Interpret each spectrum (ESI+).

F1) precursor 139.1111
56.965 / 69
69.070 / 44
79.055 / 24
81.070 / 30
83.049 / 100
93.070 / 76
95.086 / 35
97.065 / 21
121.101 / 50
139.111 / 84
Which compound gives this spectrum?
Ion formula C9H15O+; adduct and structure open. Observed at 8.4 min.
Peaks:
- 69.070 C5H9+ (loss of C4H6O)
- 79.055 C6H7+ (loss of C3H8O)
- 81.070 C6H9+ (loss of C3H6O)
- 83.049 C5H7O+ (loss of C4H8)
- 93.070 C7H9+ (loss of C2H6O)
- 95.086 C7H11+ (loss of C2H4O)
- 97.065 C6H9O+ (loss of C3H6)
- 121.101 C9H13+ (loss of H2O)
- 139.111 C9H15O+ (precursor)

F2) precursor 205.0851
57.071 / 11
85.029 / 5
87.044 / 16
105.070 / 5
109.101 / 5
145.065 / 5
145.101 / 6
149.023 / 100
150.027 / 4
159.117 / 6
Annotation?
Ion formula C12H13O3+; adduct and structure open. Observed at 8.4 min.
Peaks:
- 57.071 C4H9+ (loss of C8H4O3)
- 85.029 C4H5O2+ (loss of C8H8O)
- 87.044 C4H7O2+ (loss of C8H6O)
- 105.070 C8H9+ (loss of C4H4O3)
- 145.065 C10H9O+ (loss of C2H4O2)
- 149.023 C8H5O3+ (loss of C4H8)

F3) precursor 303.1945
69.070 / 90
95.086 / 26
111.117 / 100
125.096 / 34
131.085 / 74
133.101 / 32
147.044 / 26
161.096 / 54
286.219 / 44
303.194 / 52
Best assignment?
Ion formula C19H27O3+; adduct and structure open. Observed at 8.5 min.
Peaks:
- 69.070 C5H9+
- 95.086 C7H11+
- 111.117 C8H15+ (loss of C11H12O3)
- 125.096 C8H13O+ (loss of C11H14O2)
- 131.085 C10H11+ (loss of C9H16O3)
- 133.101 C10H13+ (loss of C9H14O3)
- 147.044 C9H7O2+ (loss of C10H20O)
- 161.096 C11H13O+ (loss of C8H14O2)
- 303.194 C19H27O3+ (precursor)

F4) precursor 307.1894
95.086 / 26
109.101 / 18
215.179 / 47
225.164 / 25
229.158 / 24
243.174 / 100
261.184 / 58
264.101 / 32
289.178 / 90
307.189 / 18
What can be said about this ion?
Ion formula C18H27O4+; adduct and structure open. Observed at 8.5 min.
Peaks:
- 95.086 C7H11+
- 109.101 C8H13+ (loss of C10H14O4)
- 215.179 C16H23+ (loss of C2H4O4)
- 225.164 C17H21+ (loss of CH6O4)
- 229.158 C16H21O+ (loss of C2H6O3)
- 243.174 C17H23O+ (loss of CH2O2 + H2O)
- 261.184 C17H25O2+ (loss of CH2O2)
- 289.178 C18H25O3+ (loss of H2O)
- 307.189 C18H27O4+ (precursor)

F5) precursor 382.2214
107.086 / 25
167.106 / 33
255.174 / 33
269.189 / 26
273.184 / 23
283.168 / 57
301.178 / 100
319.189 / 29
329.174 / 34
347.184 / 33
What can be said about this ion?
C20H32NO6+; most likely C20H28O6 as [M+NH4]+. No structure assigned. Observed at 8.5 min.
Peaks:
- 107.086 C8H11+
- 167.106 C10H15O2+
- 255.174 C18H23O+ (loss of C2H9NO5)
- 269.189 C19H25O+ (loss of CH7NO5)
- 273.184 C18H25O2+ (loss of C2H7NO4)
- 283.168 C19H23O2+ (loss of CH9NO4)
- 301.178 C19H25O3+ (loss of CH7NO3)
- 319.189 C19H27O4+ (loss of CH5NO2)
- 329.174 C20H25O4+ (loss of 2 H2O + NH3)
- 347.184 C20H27O5+ (loss of H2O + NH3)
Candidates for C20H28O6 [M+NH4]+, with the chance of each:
- C=C1CC2(C=O)CC1(O)CCC2C1(C)CCCC(C)(C(=O)O)C1C(=O)O (0.09)
- C=C1CCC2C(C)(C(=O)O)CCCC2(C)C1CCC(=CC(=O)O)C(=O)O (0.04)
- none of these (0.87)

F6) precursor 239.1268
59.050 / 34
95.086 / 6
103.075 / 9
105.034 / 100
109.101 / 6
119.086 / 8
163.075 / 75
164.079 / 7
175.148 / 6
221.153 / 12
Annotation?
C13H19O4+; most likely C13H18O4 as [M+H]+. No structure assigned. Likely class: Benzene and substituted derivatives. Observed at 8.5 min.
Peaks:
- 59.050 C3H7O+ (loss of C10H12O3)
- 95.086 C7H11+ (loss of C6H8O4)
- 103.075 C5H11O2+ (loss of C8H8O2)
- 105.034 C7H5O+ (loss of C6H14O3)
- 109.101 C8H13+ (loss of C5H6O4)
- 119.086 C9H11+ (loss of C4H8O4)
- 163.075 C10H11O2+ (loss of C3H8O2)
Candidates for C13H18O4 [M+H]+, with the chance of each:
- 1-(2-hydroxypropoxy)propan-2-yl benzoate, CC(O)COCC(C)OC(=O)c1ccccc1 (0.10)
- none of these (0.90)

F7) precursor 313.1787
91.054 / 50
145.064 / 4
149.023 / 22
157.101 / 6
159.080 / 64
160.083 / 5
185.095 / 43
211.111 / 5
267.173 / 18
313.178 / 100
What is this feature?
Ion formula C20H25O3+; adduct and structure open. Observed at 8.5 min.
Peaks:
- 91.054 C7H7+
- 145.064 C10H9O+ (loss of C10H16O2)
- 149.023 C8H5O3+ (loss of C12H20)
- 157.101 C12H13+ (loss of C8H12O3)
- 159.080 C11H11O+ (loss of C9H14O2)
- 185.095 C13H13O+ (loss of C7H12O2)
- 211.111 C15H15O+ (loss of C5H10O2)
- 267.173 C19H23O+ (loss of CH2O2)
- 313.178 C20H25O3+ (precursor)

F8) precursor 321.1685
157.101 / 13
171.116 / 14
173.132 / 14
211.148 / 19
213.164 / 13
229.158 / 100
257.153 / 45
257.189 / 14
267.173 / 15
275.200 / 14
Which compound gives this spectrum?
C18H25O5+; most likely C18H24O5 as [M+H]+. No structure assigned. Observed at 8.6 min.
Peaks:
- 157.101 C12H13+ (loss of C6H12O5)
- 171.116 C13H15+ (loss of C5H10O5)
- 173.132 C13H17+ (loss of C5H8O5)
- 211.148 C16H19+ (loss of C2H6O5)
- 213.164 C16H21+ (loss of C2H4O5)
- 229.158 C16H21O+ (loss of C2H4O4)
- 257.153 C17H21O2+ (loss of CH2O2 + H2O)

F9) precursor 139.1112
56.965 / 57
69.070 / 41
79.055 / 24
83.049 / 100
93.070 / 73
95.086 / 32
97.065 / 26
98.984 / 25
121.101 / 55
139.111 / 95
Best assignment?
Ion formula C9H15O+; adduct and structure open. Observed at 8.6 min.
Peaks:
- 69.070 C5H9+ (loss of C4H6O)
- 79.055 C6H7+ (loss of C3H8O)
- 83.049 C5H7O+ (loss of C4H8)
- 93.070 C7H9+ (loss of C2H6O)
- 95.086 C7H11+ (loss of C2H4O)
- 97.065 C6H9O+ (loss of C3H6)
- 121.101 C9H13+ (loss of H2O)
- 139.111 C9H15O+ (precursor)

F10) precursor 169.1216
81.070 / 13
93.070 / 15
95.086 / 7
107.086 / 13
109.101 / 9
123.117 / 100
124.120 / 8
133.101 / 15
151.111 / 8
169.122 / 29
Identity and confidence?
C10H17O2+; most likely C10H16O2 as [M+H]+. No structure assigned. Observed at 8.6 min.
Peaks:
- 81.070 C6H9+ (loss of C4H8O2)
- 93.070 C7H9+ (loss of C3H8O2)
- 95.086 C7H11+ (loss of C3H6O2)
- 107.086 C8H11+ (loss of C2H6O2)
- 109.101 C8H13+ (loss of C2H4O2)
- 123.117 C9H15+ (loss of CH2O2)
- 133.101 C10H13+ (loss of 2 H2O)
- 151.111 C10H15O+ (loss of H2O)
- 169.122 C10H17O2+ (precursor)
Candidates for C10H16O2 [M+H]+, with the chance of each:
- Chrysanthemic acid, CC(C)=CC1C(C(=O)O)C1(C)C (0.05)
- CC1COC(=O)C2C(C)CCC12 (0.05)
- none of these (0.90)

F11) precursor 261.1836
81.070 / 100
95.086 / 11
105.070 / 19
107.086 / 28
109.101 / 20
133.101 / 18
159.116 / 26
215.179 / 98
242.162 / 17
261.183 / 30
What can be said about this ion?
Ion formula C17H25O2+; adduct and structure open. Observed at 8.6 min.
Peaks:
- 81.070 C6H9+ (loss of C11H16O2)
- 95.086 C7H11+ (loss of C10H14O2)
- 105.070 C8H9+ (loss of C9H16O2)
- 107.086 C8H11+ (loss of C9H14O2)
- 109.101 C8H13+ (loss of C9H12O2)
- 133.101 C10H13+ (loss of C7H12O2)
- 159.116 C12H15+ (loss of C5H10O2)
- 215.179 C16H23+ (loss of CH2O2)
- 261.183 C17H25O2+ (precursor)

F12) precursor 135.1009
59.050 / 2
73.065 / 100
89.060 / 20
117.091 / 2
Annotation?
Ion formula C6H15O3+; adduct and structure open. Observed at 8.6 min.
Peaks:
- 73.065 C4H9O+ (loss of C2H6O2)
- 89.060 C4H9O2+ (loss of C2H6O)

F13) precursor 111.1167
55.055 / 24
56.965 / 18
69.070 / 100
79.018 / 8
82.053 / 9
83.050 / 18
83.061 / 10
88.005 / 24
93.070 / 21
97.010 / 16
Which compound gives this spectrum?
Ion formula C8H15+; adduct and structure open. Observed at 8.6 min.
Peaks:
- 55.055 C4H7+ (loss of C4H8)
- 69.070 C5H9+ (loss of C3H6)

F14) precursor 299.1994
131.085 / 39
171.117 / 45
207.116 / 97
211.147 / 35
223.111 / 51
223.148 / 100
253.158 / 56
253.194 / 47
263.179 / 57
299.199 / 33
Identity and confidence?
Ion formula C20H27O2+; adduct and structure open. Observed at 8.7 min.
Peaks:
- 131.085 C10H11+ (loss of C10H16O2)
- 171.117 C13H15+ (loss of C7H12O2)
- 211.147 C16H19+ (loss of C4H8O2)
- 223.148 C17H19+ (loss of C3H8O2)
- 253.158 C18H21O+ (loss of C2H6O)
- 253.194 C19H25+ (loss of CH2O2)
- 263.179 C20H23+ (loss of 2 H2O)
- 299.199 C20H27O2+ (precursor)

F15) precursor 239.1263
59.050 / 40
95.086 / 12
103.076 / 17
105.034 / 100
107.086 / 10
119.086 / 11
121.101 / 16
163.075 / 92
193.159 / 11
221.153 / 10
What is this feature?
C13H19O4+; most likely C13H18O4 as [M+H]+. No structure assigned. Observed at 8.7 min.
Peaks:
- 59.050 C3H7O+ (loss of C10H12O3)
- 95.086 C7H11+ (loss of C6H8O4)
- 103.076 C5H11O2+ (loss of C8H8O2)
- 105.034 C7H5O+ (loss of C6H14O3)
- 107.086 C8H11+ (loss of C5H8O4)
- 119.086 C9H11+ (loss of C4H8O4)
- 121.101 C9H13+ (loss of C4H6O4)
- 163.075 C10H11O2+ (loss of C3H8O2)
Candidates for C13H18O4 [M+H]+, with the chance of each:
- 2-[2-(2-methoxyethoxy)ethoxy]-1-phenylethanone, COCCOCCOCC(=O)c1ccccc1 (0.14)
- 1-(2-hydroxypropoxy)propan-2-yl benzoate, CC(O)COCC(C)OC(=O)c1ccccc1 (0.09)
- none of these (0.77)

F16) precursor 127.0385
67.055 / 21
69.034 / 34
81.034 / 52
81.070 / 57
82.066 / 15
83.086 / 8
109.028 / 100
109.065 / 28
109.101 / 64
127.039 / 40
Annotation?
Ion formula C6H7O3+; adduct and structure open. Observed at 8.7 min.
Peaks:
- 69.034 C4H5O+ (loss of C2H2O2)
- 81.034 C5H5O+ (loss of CH2O2)
- 109.028 C6H5O2+ (loss of H2O)
- 127.039 C6H7O3+ (precursor)

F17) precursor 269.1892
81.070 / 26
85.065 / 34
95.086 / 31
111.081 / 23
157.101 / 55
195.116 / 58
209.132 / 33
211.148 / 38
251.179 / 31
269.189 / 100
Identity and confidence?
Ion formula C19H25O+; adduct and structure open. Observed at 8.7 min.
Peaks:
- 81.070 C6H9+ (loss of C13H16O)
- 85.065 C5H9O+ (loss of C14H16)
- 95.086 C7H11+ (loss of C12H14O)
- 111.081 C7H11O+ (loss of C12H14)
- 157.101 C12H13+ (loss of C7H12O)
- 195.116 C15H15+ (loss of C4H10O)
- 209.132 C16H17+ (loss of C3H8O)
- 211.148 C16H19+ (loss of C3H6O)
- 251.179 C19H23+ (loss of H2O)
- 269.189 C19H25O+ (precursor)

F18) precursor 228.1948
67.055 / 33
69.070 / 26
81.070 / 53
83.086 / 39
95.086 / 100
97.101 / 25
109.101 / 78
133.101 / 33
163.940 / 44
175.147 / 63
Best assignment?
Ion formula C13H26NO2+; adduct and structure open. Observed at 8.8 min.
Peaks:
- 67.055 C5H7+ (loss of C8H19NO2)
- 69.070 C5H9+ (loss of C8H17NO2)
- 81.070 C6H9+ (loss of C7H17NO2)
- 83.086 C6H11+ (loss of C7H15NO2)
- 95.086 C7H11+ (loss of C6H15NO2)
- 97.101 C7H13+ (loss of C6H13NO2)
- 109.101 C8H13+ (loss of C5H13NO2)
- 133.101 C10H13+ (loss of C3H13NO2)
- 175.147 C13H19+ (loss of 2 H2O + NH3)

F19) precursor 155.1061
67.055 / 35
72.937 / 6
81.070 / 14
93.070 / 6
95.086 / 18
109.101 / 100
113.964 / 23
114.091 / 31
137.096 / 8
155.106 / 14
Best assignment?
C9H15O2+; most likely C9H14O2 as [M+H]+. No structure assigned. Observed at 8.8 min.
Peaks:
- 67.055 C5H7+ (loss of C4H8O2)
- 81.070 C6H9+ (loss of C3H6O2)
- 93.070 C7H9+ (loss of C2H6O2)
- 95.086 C7H11+ (loss of C2H4O2)
- 109.101 C8H13+ (loss of CH2O2)
- 137.096 C9H13O+ (loss of H2O)
- 155.106 C9H15O2+ (precursor)
Candidates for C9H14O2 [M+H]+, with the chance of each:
- 5-pent-1-enyloxolan-2-one, CCCC=CC1CCC(=O)O1 (0.14)
- none of these (0.86)

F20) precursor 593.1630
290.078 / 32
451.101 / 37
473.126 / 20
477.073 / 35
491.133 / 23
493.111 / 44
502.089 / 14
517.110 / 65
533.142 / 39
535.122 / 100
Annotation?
C31H29O12+; most likely C31H28O12 as [M+H]+. No structure assigned. Likely class: Naphthopyrans. Observed at 8.8 min.
Peaks:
- 290.078 C15H14O6+•
- 451.101 C24H19O9+ (loss of C7H10O3)
- 491.133 C27H23O9+ (loss of C4H6O3)
- 493.111 C26H21O10+ (loss of C5H8O2)
- 502.089 C27H18O10+•
- 533.142 C29H25O10+ (loss of C2H4O2)
- 535.122 C28H23O11+ (loss of C3H6O)
Candidates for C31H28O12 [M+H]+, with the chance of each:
- aurasperone C, COc1cc(OC)c2c(O)c3c(c(-c4c(O)cc5cc6c(c(O)c5c4OC)C(=O)CC(C)(O)O6)c2c1)OC(C)(O)CC3=O (0.43)
- none of these (0.57)

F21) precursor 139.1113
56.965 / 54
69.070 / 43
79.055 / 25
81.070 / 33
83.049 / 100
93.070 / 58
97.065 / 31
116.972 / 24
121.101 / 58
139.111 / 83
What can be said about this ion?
Ion formula C9H15O+; adduct and structure open. Observed at 8.8 min.
Peaks:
- 69.070 C5H9+ (loss of C4H6O)
- 79.055 C6H7+ (loss of C3H8O)
- 81.070 C6H9+ (loss of C3H6O)
- 83.049 C5H7O+ (loss of C4H8)
- 93.070 C7H9+ (loss of C2H6O)
- 97.065 C6H9O+ (loss of C3H6)
- 121.101 C9H13+ (loss of H2O)
- 139.111 C9H15O+ (precursor)

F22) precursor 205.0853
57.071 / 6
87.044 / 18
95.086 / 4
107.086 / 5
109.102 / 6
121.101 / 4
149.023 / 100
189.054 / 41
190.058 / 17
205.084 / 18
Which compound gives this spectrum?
Ion formula C12H13O3+; adduct and structure open. Observed at 8.8 min.
Peaks:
- 57.071 C4H9+ (loss of C8H4O3)
- 87.044 C4H7O2+ (loss of C8H6O)
- 107.086 C8H11+ (loss of C4H2O3)
- 149.023 C8H5O3+ (loss of C4H8)
- 189.054 C11H9O3+ (loss of CH4)
- 205.084 C12H13O3+ (precursor)

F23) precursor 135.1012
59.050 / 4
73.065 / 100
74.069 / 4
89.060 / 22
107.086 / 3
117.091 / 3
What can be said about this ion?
Ion formula C6H15O3+; adduct and structure open. Likely class: Organooxygen compounds. Observed at 8.8 min.
Peaks:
- 59.050 C3H7O+ (loss of C3H8O2)
- 73.065 C4H9O+ (loss of C2H6O2)
- 89.060 C4H9O2+ (loss of C2H6O)

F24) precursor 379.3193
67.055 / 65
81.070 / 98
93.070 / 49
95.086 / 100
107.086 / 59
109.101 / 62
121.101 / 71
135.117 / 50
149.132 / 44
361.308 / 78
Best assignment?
Ion formula C24H43O3+; adduct and structure open. Observed at 8.8 min.
Peaks:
- 67.055 C5H7+
- 81.070 C6H9+
- 93.070 C7H9+
- 95.086 C7H11+
- 107.086 C8H11+
- 109.101 C8H13+
- 121.101 C9H13+
- 135.117 C10H15+
- 149.132 C11H17+

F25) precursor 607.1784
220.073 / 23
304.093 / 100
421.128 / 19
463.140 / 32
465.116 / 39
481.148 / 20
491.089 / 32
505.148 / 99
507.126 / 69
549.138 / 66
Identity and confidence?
Ion formula C32H31O12+; adduct and structure open. Observed at 8.8 min.
Peaks:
- 220.073 C12H12O4+•
- 304.093 C16H16O6+•
- 421.128 C24H21O7+ (loss of C8H10O5)
- 463.140 C26H23O8+ (loss of C6H8O4)
- 465.116 C25H21O9+ (loss of C7H10O3)
- 481.148 C26H25O9+ (loss of C6H6O3)
- 505.148 C28H25O9+ (loss of C4H6O3)
- 507.126 C27H23O10+ (loss of C5H8O2)
- 549.138 C29H25O11+ (loss of C3H6O)

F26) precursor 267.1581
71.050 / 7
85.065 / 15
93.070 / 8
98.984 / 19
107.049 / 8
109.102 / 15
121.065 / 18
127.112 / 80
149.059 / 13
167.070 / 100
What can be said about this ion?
Ion formula C15H23O4+; adduct and structure open. Observed at 8.8 min.
Peaks:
- 71.050 C4H7O+ (loss of C11H16O3)
- 85.065 C5H9O+ (loss of C10H14O3)
- 93.070 C7H9+ (loss of C8H14O4)
- 107.049 C7H7O+ (loss of C8H16O3)
- 109.102 C8H13+ (loss of C7H10O4)
- 121.065 C8H9O+ (loss of C7H14O3)
- 127.112 C8H15O+ (loss of C7H8O3)
- 149.059 C9H9O2+ (loss of C6H14O2)
- 167.070 C9H11O3+ (loss of C6H12O)

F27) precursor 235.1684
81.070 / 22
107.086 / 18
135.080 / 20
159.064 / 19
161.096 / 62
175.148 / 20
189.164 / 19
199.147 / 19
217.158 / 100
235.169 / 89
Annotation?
C15H23O2+; most likely C15H22O2 as [M+H]+. No structure assigned. Observed at 8.9 min.
Peaks:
- 81.070 C6H9+ (loss of C9H14O2)
- 107.086 C8H11+ (loss of C7H12O2)
- 135.080 C9H11O+ (loss of C6H12O)
- 161.096 C11H13O+ (loss of C4H10O)
- 175.148 C13H19+ (loss of C2H4O2)
- 189.164 C14H21+ (loss of CH2O2)
- 199.147 C15H19+ (loss of 2 H2O)
- 217.158 C15H21O+ (loss of H2O)
- 235.169 C15H23O2+ (precursor)
Candidates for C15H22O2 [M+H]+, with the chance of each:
- Valerenic acid, CC(=CC1CCC(C)C2CCC(C)=C12)C(=O)O (0.46)
- beta-Rotunol, C=C(C)C1CCC2(C)CC(=O)C=C(C)C2(O)C1 (0.04)
- C=C(C)C1CCC(C)(O)C2CC(=O)C(C)=C2C1 (0.03)
- none of these (0.47)

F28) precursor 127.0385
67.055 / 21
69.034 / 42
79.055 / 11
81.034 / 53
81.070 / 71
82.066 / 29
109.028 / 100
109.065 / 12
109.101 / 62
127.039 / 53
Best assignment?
Ion formula C6H7O3+; adduct and structure open. Observed at 8.9 min.
Peaks:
- 69.034 C4H5O+ (loss of C2H2O2)
- 81.034 C5H5O+ (loss of CH2O2)
- 109.028 C6H5O2+ (loss of H2O)
- 127.039 C6H7O3+ (precursor)

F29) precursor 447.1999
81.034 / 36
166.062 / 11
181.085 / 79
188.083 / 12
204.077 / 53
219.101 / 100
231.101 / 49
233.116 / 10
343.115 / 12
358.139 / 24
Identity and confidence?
Neutral formula C24H30O8 ([M+H]+); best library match epiyangambin, SMILES COc1cc(C2OCC3C(c4cc(OC)c(OC)c(OC)c4)OCC23)cc(OC)c1OC. (Lignans, neolignans and related compounds / Furanoid lignans). Observed at 8.9 min.
Peaks:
- 81.034 C5H5O+
- 166.062 C9H10O3+•
- 181.085 C10H13O3+
- 188.083 C12H12O2+•
- 204.077 C12H12O3+•
- 219.101 C13H15O3+
- 231.101 C14H15O3+
- 233.116 C14H17O3+

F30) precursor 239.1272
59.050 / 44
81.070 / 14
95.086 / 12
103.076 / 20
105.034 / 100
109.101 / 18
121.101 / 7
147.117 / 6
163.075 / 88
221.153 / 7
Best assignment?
C13H19O4+; most likely C13H18O4 as [M+H]+. No structure assigned. Observed at 8.9 min.
Peaks:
- 59.050 C3H7O+ (loss of C10H12O3)
- 81.070 C6H9+ (loss of C7H10O4)
- 95.086 C7H11+ (loss of C6H8O4)
- 103.076 C5H11O2+ (loss of C8H8O2)
- 105.034 C7H5O+ (loss of C6H14O3)
- 109.101 C8H13+ (loss of C5H6O4)
- 121.101 C9H13+ (loss of C4H6O4)
- 147.117 C11H15+ (loss of C2H4O4)
- 163.075 C10H11O2+ (loss of C3H8O2)
Candidates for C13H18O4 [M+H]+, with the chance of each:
- 2-[2-(2-methoxyethoxy)ethoxy]-1-phenylethanone, COCCOCCOCC(=O)c1ccccc1 (0.14)
- 1-(2-hydroxypropoxy)propan-2-yl benzoate, CC(O)COCC(C)OC(=O)c1ccccc1 (0.09)
- none of these (0.77)

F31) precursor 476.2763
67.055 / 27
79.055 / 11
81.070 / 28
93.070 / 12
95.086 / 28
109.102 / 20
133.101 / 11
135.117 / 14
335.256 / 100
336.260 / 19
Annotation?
Level 3: LPE 18:3 | C23H42NO7P | [M+H]+. Double-bond position and branching are not determined. Observed at 8.9 min.
Peaks:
- 67.055 C5H7+
- 79.055 C6H7+
- 81.070 C6H9+
- 93.070 C7H9+
- 95.086 C7H11+
- 109.102 C8H13+
- 133.101 C10H13+
- 135.117 C10H15+

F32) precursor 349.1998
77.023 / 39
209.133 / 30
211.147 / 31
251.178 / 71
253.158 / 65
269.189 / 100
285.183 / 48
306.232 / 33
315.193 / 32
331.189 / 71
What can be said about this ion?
C20H29O5+; most likely C20H28O5 as [M+H]+. No structure assigned. Observed at 8.9 min.
Peaks:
- 77.023 C2H5O3+
- 211.147 C16H19+ (loss of C4H10O5)
- 251.178 C19H23+ (loss of CH6O5)
- 253.158 C18H21O+ (loss of C2H8O4)
- 269.189 C19H25O+ (loss of CH4O4)
- 331.189 C20H27O4+ (loss of H2O)

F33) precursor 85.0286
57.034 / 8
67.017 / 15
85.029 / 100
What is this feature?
Ion formula C4H5O2+; adduct and structure open. May be an in-source fragment. Observed at 9.0 min.
Peaks:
- 57.034 C3H5O+ (loss of CO)
- 67.017 C4H3O+ (loss of H2O)
- 85.029 C4H5O2+ (precursor)

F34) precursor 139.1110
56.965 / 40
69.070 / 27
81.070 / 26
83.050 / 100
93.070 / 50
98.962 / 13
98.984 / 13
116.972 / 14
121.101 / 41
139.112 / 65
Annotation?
Ion formula C9H15O+; adduct and structure open. Observed at 9.0 min.
Peaks:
- 69.070 C5H9+ (loss of C4H6O)
- 81.070 C6H9+ (loss of C3H6O)
- 83.050 C5H7O+ (loss of C4H8)
- 93.070 C7H9+ (loss of C2H6O)
- 121.101 C9H13+ (loss of H2O)
- 139.112 C9H15O+ (precursor)

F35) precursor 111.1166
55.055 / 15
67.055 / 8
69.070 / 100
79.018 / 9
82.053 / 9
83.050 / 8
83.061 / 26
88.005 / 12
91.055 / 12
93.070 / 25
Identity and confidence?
Ion formula C8H15+; adduct and structure open. Observed at 9.0 min.
Peaks:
- 55.055 C4H7+ (loss of C4H8)
- 67.055 C5H7+ (loss of C3H8)
- 69.070 C5H9+ (loss of C3H6)

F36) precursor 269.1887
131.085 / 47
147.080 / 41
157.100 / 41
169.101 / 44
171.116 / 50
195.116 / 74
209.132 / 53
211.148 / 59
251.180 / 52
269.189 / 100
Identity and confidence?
Ion formula C19H25O+; adduct and structure open. Observed at 9.0 min.
Peaks:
- 131.085 C10H11+ (loss of C9H14O)
- 147.080 C10H11O+ (loss of C9H14)
- 157.100 C12H13+ (loss of C7H12O)
- 169.101 C13H13+ (loss of C6H12O)
- 171.116 C13H15+ (loss of C6H10O)
- 195.116 C15H15+ (loss of C4H10O)
- 209.132 C16H17+ (loss of C3H8O)
- 211.148 C16H19+ (loss of C3H6O)
- 251.180 C19H23+ (loss of H2O)
- 269.189 C19H25O+ (precursor)

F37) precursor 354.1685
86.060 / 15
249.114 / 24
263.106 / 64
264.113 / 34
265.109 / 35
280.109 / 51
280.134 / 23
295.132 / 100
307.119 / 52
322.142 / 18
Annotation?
Ion formula C21H24NO4+; adduct and structure open. Likely class: Aporphines. Observed at 9.1 min.
Peaks:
- 86.060 C4H8NO+
- 249.114 C17H15NO+•
- 263.106 C18H15O2+ (loss of C3H9NO2)
- 264.113 C18H16O2+•
- 265.109 C17H15NO2+•
- 280.109 C18H16O3+•
- 280.134 C18H18NO2+ (loss of C3H6O2)
- 295.132 C19H19O3+ (loss of C2H5NO)
- 307.119 C19H17NO3+•

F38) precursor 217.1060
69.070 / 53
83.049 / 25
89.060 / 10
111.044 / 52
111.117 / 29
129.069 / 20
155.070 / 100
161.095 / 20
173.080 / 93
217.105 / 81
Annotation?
No annotation. Observed at 9.1 min.

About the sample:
Organisms in the study include: Bacteria, Fungi
Acquired on: Q Exactive Plus
Preparation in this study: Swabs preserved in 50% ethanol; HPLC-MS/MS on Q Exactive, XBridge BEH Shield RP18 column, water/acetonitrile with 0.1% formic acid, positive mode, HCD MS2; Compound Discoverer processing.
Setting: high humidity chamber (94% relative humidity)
Material: building material coupon swab
Dataset: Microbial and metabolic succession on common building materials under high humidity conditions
Tags: metabolomics, built environment
